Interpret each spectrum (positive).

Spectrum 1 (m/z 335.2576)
81.0700: 14 C6H9+
95.0855: 17 C7H11+
109.0647: 19 C7H9O+
123.0803: 13 C8H11O+
137.0961: 22 C9H13O+ (C12H22O2 lost)
151.1117: 74 C10H15O+ (C11H20O2 lost)
165.1273: 100 C11H17O+ (C10H18O2 lost)
179.1430: 15 C12H19O+ (C9H16O2 lost)
289.2160: 40 C19H29O2+ (C2H6O lost)
335.2576: 100 C21H35O3+ (precursor)
Interpretation: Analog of FA 18:4 ethyl ester; mass difference +30.0106, +CH2O. Formula C21H34O3, [M+H]+. The formula is firmer than the structure. It comes off at 7.4 min.

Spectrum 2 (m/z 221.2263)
67.0546: 41 C5H7+ (C11H22 lost)
69.0701: 14 C5H9+ (C11H20 lost)
81.0700: 86 C6H9+ (C10H20 lost)
83.0856: 14 C6H11+ (C10H18 lost)
93.0698: 10 C7H9+ (C9H20 lost)
95.0855: 100 C7H11+ (C9H18 lost)
109.1012: 37 C8H13+ (C8H16 lost)
123.1167: 11 C9H15+ (C7H14 lost)
133.1011: 22
147.1166: 22
Interpretation: Composition C16H29+; not identified further. It comes off at 7.4 min.

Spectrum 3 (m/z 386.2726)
56.0499: 19 C3H6N+
67.0545: 12 C5H7+
91.0542: 11 C7H7+
104.0528: 62 C4H10NS+
105.0700: 23 C8H9+
120.0808: 10 C8H10N+
133.0315: 33 C5H9O2S+
150.0583: 100 C5H12NO2S+
322.3106: 37 C21H40NO+ (O2S lost)
338.2700: 15 C20H36NO3+ (CH4S lost)
Interpretation: Likely formula C21H39NO3S ([M+H]+, ion C21H40NO3S+). It comes off at 7.4 min.

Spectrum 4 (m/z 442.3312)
85.0285: 14 C4H5O2+
86.0965: 100 C5H12N+
121.1010: 8 C9H13+
131.0856: 8 C10H11+
132.1019: 76 C6H14NO2+
159.1169: 8 C12H15+
227.1791: 8 C17H23+
293.2257: 10 C22H29+ (C6H15NO3 lost)
311.2365: 20 C22H31O+ (C6H13NO2 lost)
442.3293: 12 C28H44NO3+ (precursor)
Interpretation: Likely formula C28H43NO3 ([M+H]+, ion C28H44NO3+). It comes off at 7.9 min.

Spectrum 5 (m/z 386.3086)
67.0545: 2
81.0700: 3
95.0855: 2
105.0368: 32 C4H9OS+
105.0699: 2
122.0634: 25 C4H12NOS+
322.3103: 100 C21H40NO+ (CH4OS lost)
386.3123: 4 C22H44NO2S+ (precursor)
Interpretation: Likely formula C22H43NO2S ([M+H]+, ion C22H44NO2S+). It comes off at 7.3 min.
Chance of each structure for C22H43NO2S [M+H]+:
CCCCCCCCC=CCCCCCCCC(=O)NCCCS(C)=O (in silico) 0.19
other 0.81

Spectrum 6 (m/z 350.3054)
62.0605: 100 C2H8NO+
67.0546: 8 C5H7+
81.0700: 11 C6H9+
93.0699: 6 C7H9+
95.0855: 11 C7H11+
107.0855: 5 C8H11+
109.1012: 7 C8H13+
121.1011: 5 C9H13+
332.2964: 7
350.3068: 17 C22H40NO2+ (precursor)
Interpretation: Fragments are those of a N-acylethanolamine. Mass fits NAE 20:3, C22H39NO2, as [M+H]+. It comes off at 7.3 min.

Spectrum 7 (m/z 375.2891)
81.0700: 8 C6H9+
97.0647: 5 C6H9O+
109.0648: 9 C7H9O+
121.1011: 6 C9H13+
135.0803: 51 C9H11O+
149.0960: 6 C10H13O+
177.1273: 53 C12H17O+ (C12H22O2 lost)
191.1427: 8 C13H19O+ (C11H20O2 lost)
329.2473: 7
375.2893: 100 C24H39O3+ (precursor)
Interpretation: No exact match. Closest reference: 5-(1,2,4a,5-tetramethyl-7-oxo-3,4,8,8a-tetrahydro-2H-naphthalen-1-yl)-3-methylpentanoic acid, CC1=CC(=O)CC2C1(C)CCC(C)C2(C)CCC(C)CC(=O)O ([M+H]+ 321.2424), shifted by +54.0470 (+C4H6). Formula C24H38O3, [M+H]+. The formula is firmer than the structure. It comes off at 7.8 min.

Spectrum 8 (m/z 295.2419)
81.0700: 9 C6H9+
95.0855: 9 C7H11+
131.0854: 10 C10H11+ (C12H20 lost)
171.1167: 12 C13H15+ (C9H16 lost)
185.1324: 11 C14H17+ (C8H14 lost)
199.1478: 9 C15H19+ (C7H12 lost)
211.1480: 11 C16H19+ (C6H12 lost)
213.1635: 10 C16H21+ (C6H10 lost)
225.1636: 11 C17H21+ (C5H10 lost)
295.2422: 100 C22H31+ (precursor)
Interpretation: Composition C22H31+; not identified further. It comes off at 7.3 min.

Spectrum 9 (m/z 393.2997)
86.0965: 30
95.0854: 16 C7H11+
107.0854: 16 C8H11+
132.1018: 20
135.0802: 19 C9H11O+
177.1273: 24 C12H17O+
329.2473: 100 C22H33O2+ (C2H8O2 lost)
347.2580: 61 C22H35O3+ (C2H6O lost)
375.2894: 36 C24H39O3+ (H2O lost)
393.2986: 41 C24H41O4+ (precursor)
Interpretation: The ion is best explained as C24H41O4+. It comes off at 7.5 min.

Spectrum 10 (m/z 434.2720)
56.0500: 15
104.0528: 63 C4H10NS+
131.0856: 15 C10H11+
133.0318: 44 C5H9O2S+
145.1013: 10 C11H13+
150.0583: 100 C5H12NO2S+
201.1636: 17 C15H21+
267.2104: 15 C20H27+ (C5H13NO3S lost)
285.2211: 26 C20H29O+ (C5H11NO2S lost)
434.2688: 15 C25H40NO3S+ (precursor)
Interpretation: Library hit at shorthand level: FA 20:5 amide of methionine | C25H39NO3S | [M+H]+. It comes off at 7.3 min.

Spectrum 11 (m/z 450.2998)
120.0807: 100 C8H10N+
131.0854: 8 C10H11+
145.1010: 6 C11H13+
159.1168: 6 C12H15+
166.0862: 88 C9H12NO2+
173.1324: 6 C13H17+
201.1637: 11 C15H21+
267.2106: 11 C20H27+ (C9H13NO3 lost)
285.2211: 18 C20H29O+ (C9H11NO2 lost)
450.2990: 7 C29H40NO3+ (precursor)
Interpretation: FA 20:5 amide of phenylalanine, C29H39NO3, [M+H]+ (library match). It comes off at 7.5 min.

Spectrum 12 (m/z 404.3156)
72.0811: 100 C4H10N+
81.0700: 10 C6H9+
105.0699: 11 C8H9+
118.0862: 82 C5H12NO2+
119.0856: 12 C9H11+
133.1012: 13 C10H13+
203.1796: 20 C15H23+
269.2267: 19 C20H29+ (C5H13NO3 lost)
287.2371: 30 C20H31O+ (C5H11NO2 lost)
404.3138: 19 C25H42NO3+ (precursor)
Interpretation: Likely formula C25H41NO3 ([M+H]+, ion C25H42NO3+). It comes off at 7.7 min.

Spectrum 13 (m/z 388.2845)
104.0705: 100 C4H10NO2+
119.0855: 7 C9H11+
131.0855: 12 C10H11+
145.1011: 9 C11H13+
159.1168: 9 C12H15+
173.1323: 7 C13H17+
201.1636: 14 C15H21+ (C9H17NO3 lost)
267.2104: 13 C20H27+ (C4H11NO3 lost)
285.2211: 18 C20H29O+ (C4H9NO2 lost)
388.2886: 11 C24H38NO3+ (precursor)
Interpretation: Likely formula C24H37NO3 ([M+H]+, ion C24H38NO3+). It comes off at 7.5 min.

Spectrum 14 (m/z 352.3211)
62.0605: 100 C2H8NO+
67.0545: 7 C5H7+
69.0702: 4 C5H9+
81.0699: 8 C6H9+
86.0966: 9
95.0855: 11 C7H11+
109.1012: 6 C8H13+
152.1152: 5
307.2057: 4
352.3212: 13 C22H42NO2+ (precursor)
Interpretation: Level 3: NAE 20:2 | C22H41NO2 | [M+H]+. Double-bond position and branching are not determined. It comes off at 7.7 min.

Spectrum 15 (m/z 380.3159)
55.0548: 5 C4H7+
67.0546: 5 C5H7+
72.0811: 100 C4H10N+
81.0700: 8 C6H9+
95.0856: 8 C7H11+
109.1015: 4 C8H13+
118.0863: 95 C5H12NO2+
245.2263: 4
334.3109: 10 C22H40NO+ (CH2O2 lost)
380.3188: 5 C23H42NO3+ (precursor)
Interpretation: Likely formula C23H41NO3 ([M+H]+, ion C23H42NO3+). It comes off at 7.7 min.

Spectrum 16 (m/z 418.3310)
86.0965: 100 C5H12N+
119.0855: 4 C9H11+
121.1011: 5 C9H13+
132.1018: 87 C6H14NO2+
133.1008: 5 C10H13+
175.1478: 4 C13H19+
189.1635: 4 C14H21+
269.2262: 4
287.2367: 13 C20H31O+ (C6H13NO2 lost)
372.3253: 5 C25H42NO+ (CH2O2 lost)
Interpretation: Likely formula C26H43NO3 ([M+H]+, ion C26H44NO3+). It comes off at 7.8 min.

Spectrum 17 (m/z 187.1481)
79.0544: 13 C6H7+ (C8H12 lost)
91.0542: 17 C7H7+ (C7H12 lost)
93.0699: 11 C7H9+ (C7H10 lost)
105.0698: 17 C8H9+ (C6H10 lost)
117.0698: 47 C9H9+ (C5H10 lost)
131.0854: 52 C10H11+ (C4H8 lost)
145.1011: 51 C11H13+ (C3H6 lost)
159.1168: 21 C12H15+ (C2H4 lost)
169.1012: 13
187.1480: 100 C14H19+ (precursor)
Interpretation: Composition C14H19+; not identified further. It comes off at 7.7 min.

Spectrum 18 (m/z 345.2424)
87.0441: 100 C4H7O2+
97.0648: 46 C6H9O+
105.0698: 32 C8H9+
115.0389: 53 C5H7O3+
115.0752: 41 C6H11O2+
117.0698: 34 C9H9+
131.0855: 38 C10H11+
143.0703: 76 C7H11O3+
187.1480: 80 C14H19+ (C8H14O3 lost)
299.2004: 33 C20H27O2+ (C2H6O lost)
Interpretation: Composition C22H33O3+; not identified further. It comes off at 7.7 min.

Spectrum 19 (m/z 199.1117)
91.0542: 6 C7H7+ (C7H8O lost)
117.0698: 10 C9H9+ (C5H6O lost)
129.0698: 65 C10H9+ (C4H6O lost)
143.0855: 46 C11H11+ (C3H4O lost)
155.0854: 16 C12H11+ (C2H4O lost)
157.1011: 71 C12H13+ (C2H2O lost)
166.0778: 8 C13H10+•
171.1167: 41 C13H15+ (CO lost)
181.1011: 47 C14H13+ (H2O lost)
199.1116: 100 C14H15O+ (precursor)
Interpretation: Composition C14H15O+; not identified further. It comes off at 7.7 min.

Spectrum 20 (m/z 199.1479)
117.0698: 5 C9H9+ (C6H10 lost)
129.0698: 49 C10H9+ (C5H10 lost)
131.0854: 5 C10H11+ (C5H8 lost)
133.1011: 5 C10H13+ (C5H6 lost)
143.0855: 20 C11H11+ (C4H8 lost)
155.0853: 12 C12H11+ (C3H8 lost)
157.1012: 40 C12H13+ (C3H6 lost)
171.1168: 26 C13H15+ (C2H4 lost)
181.1011: 8
199.1480: 100 C15H19+ (precursor)
Interpretation: Composition C15H19+; not identified further. It comes off at 7.4 min.

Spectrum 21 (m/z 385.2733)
67.0546: 83 C5H7+
79.0544: 73 C6H7+
81.0700: 64 C6H9+
91.0542: 84 C7H7+
93.0699: 73 C7H9+
95.0855: 49 C7H11+
105.0699: 57 C8H9+
129.0546: 54 C6H9O3+
131.0855: 51 C10H11+
385.2744: 100 C25H37O3+ (precursor)
Interpretation: Composition C25H37O3+; not identified further. It comes off at 7.3 min.

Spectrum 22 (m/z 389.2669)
67.0544: 8 C5H7+
81.0700: 11 C6H9+
91.0541: 7 C7H7+
93.0698: 8 C7H9+
95.0854: 8 C7H11+
105.0698: 8 C8H9+
119.0854: 9 C9H11+
131.0855: 7 C10H11+
371.2556: 80 C22H36NaO3+ (H2O lost)
389.2654: 100 C22H38NaO4+ (precursor)
Interpretation: Likely formula C22H38O4 ([M+Na]+, ion C22H38NaO4+). Another ion of the same compound would help confirm this. It comes off at 7.6 min.

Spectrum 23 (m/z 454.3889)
57.0703: 2
60.0812: 12 C3H10N+
69.0702: 3
83.0855: 2
85.0285: 100 C4H5O2+
144.1017: 2
454.3886: 40 C27H52NO4+ (precursor)
Interpretation: Composition C27H52NO4+; not identified further. It comes off at 7.7 min.

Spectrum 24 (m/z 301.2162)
71.0858: 74 C5H11+
99.0804: 64 C6H11O+
117.0698: 27 C9H9+ (C11H20O2 lost)
131.0854: 23 C10H11+ (C10H18O2 lost)
141.1273: 35 C9H17O+ (C11H12O lost)
169.1013: 33 C13H13+ (C7H16O2 lost)
185.1324: 30 C14H17+ (C6H12O2 lost)
187.1116: 43 C13H15O+ (C7H14O lost)
283.2052: 33 C20H27O+ (H2O lost)
301.2160: 100 C20H29O2+ (precursor)
Interpretation: Composition C20H29O2+; not identified further. It comes off at 7.8 min.

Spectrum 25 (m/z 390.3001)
81.0700: 9 C6H9+
86.0965: 100 C5H12N+
105.0698: 9 C8H9+
119.0855: 13 C9H11+
132.1018: 85 C6H14NO2+
147.1168: 11 C11H15+
161.1324: 19 C12H17+
175.1480: 17 C13H19+
241.1949: 14 C18H25+ (C6H15NO3 lost)
259.2057: 21 C18H27O+ (C6H13NO2 lost)
Interpretation: C24H39NO3, seen as [M+H]+: FA 18:4 amide of leucine. It comes off at 7.2 min.

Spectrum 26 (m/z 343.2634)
81.0700: 30 C6H9+
91.0542: 26 C7H7+
93.0699: 24 C7H9+
117.0698: 80 C9H9+
131.0855: 53 C10H11+
145.1011: 41 C11H13+ (C12H22O2 lost)
159.1169: 34 C12H15+ (C11H20O2 lost)
173.1325: 27 C13H17+ (C10H18O2 lost)
301.2159: 28 C20H29O2+ (C3H6 lost)
343.2634: 100 C23H35O2+ (precursor)
Interpretation: Composition C23H35O2+; not identified further. It comes off at 7.5 min.

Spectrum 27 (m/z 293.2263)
67.0546: 67 C5H7+
81.0700: 100 C6H9+
95.0855: 100 C7H11+ (C15H18 lost)
109.1012: 49 C8H13+ (C14H16 lost)
123.1168: 27 C9H15+ (C13H14 lost)
159.1169: 33 C12H15+ (C10H14 lost)
183.1169: 28 C14H15+ (C8H14 lost)
209.1328: 27 C16H17+ (C6H12 lost)
211.1479: 29 C16H19+ (C6H10 lost)
223.1484: 27 C17H19+ (C5H10 lost)
Interpretation: Composition C22H29+; not identified further. It comes off at 7.3 min.

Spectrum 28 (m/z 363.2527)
71.0858: 7 C5H11+
81.0700: 11 C6H9+
93.0700: 8 C7H9+
105.0700: 8 C8H9+
107.0853: 8 C8H11+
123.0805: 10 C8H11O+
149.0961: 100 C10H13O+
179.1430: 11 C12H19O+ (C10H16O3 lost)
331.2628: 7
363.2502: 35 C22H35O4+ (precursor)
Interpretation: Composition C22H35O4+; not identified further. It comes off at 7.4 min.

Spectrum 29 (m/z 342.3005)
72.0810: 44 C4H10N+
86.0965: 100 C5H12N+
117.0698: 30 C9H9+
118.0862: 39 C5H12NO2+
131.0855: 27 C10H11+
132.1018: 64 C6H14NO2+
145.1012: 24 C11H13+ (C9H27NO3 lost)
159.1169: 22 C12H15+ (C8H25NO3 lost)
173.1323: 21 C13H17+ (C7H23NO3 lost)
283.2626: 30 C18H35O2+ (C2H5NO lost)
Interpretation: Formula C20H39NO3, ion [M+H]+. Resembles Leu-C14:0 (CCCCCCCCCCCCCC(=O)NC(CC(C)C)C(=O)O) but not peak for peak; possibly an isomer. Chain isomers are possible. It comes off at 7.6 min.

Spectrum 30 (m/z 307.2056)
67.0546: 22 C5H7+
81.0700: 36 C6H9+
93.0699: 17 C7H9+
95.0855: 37 C7H11+
107.0855: 20 C8H11+
109.1012: 19 C8H13+ (C14H14O lost)
121.1011: 21 C9H13+ (C13H14O lost)
235.1481: 23 C18H19+ (C4H8O lost)
289.1942: 23 C22H25+ (H2O lost)
307.2048: 100 C22H27O+ (precursor)
Interpretation: Composition C22H27O+; not identified further. It comes off at 7.7 min.

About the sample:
Source given for the study: environmental samples
Mass spectrometer: Q Exactive
Method: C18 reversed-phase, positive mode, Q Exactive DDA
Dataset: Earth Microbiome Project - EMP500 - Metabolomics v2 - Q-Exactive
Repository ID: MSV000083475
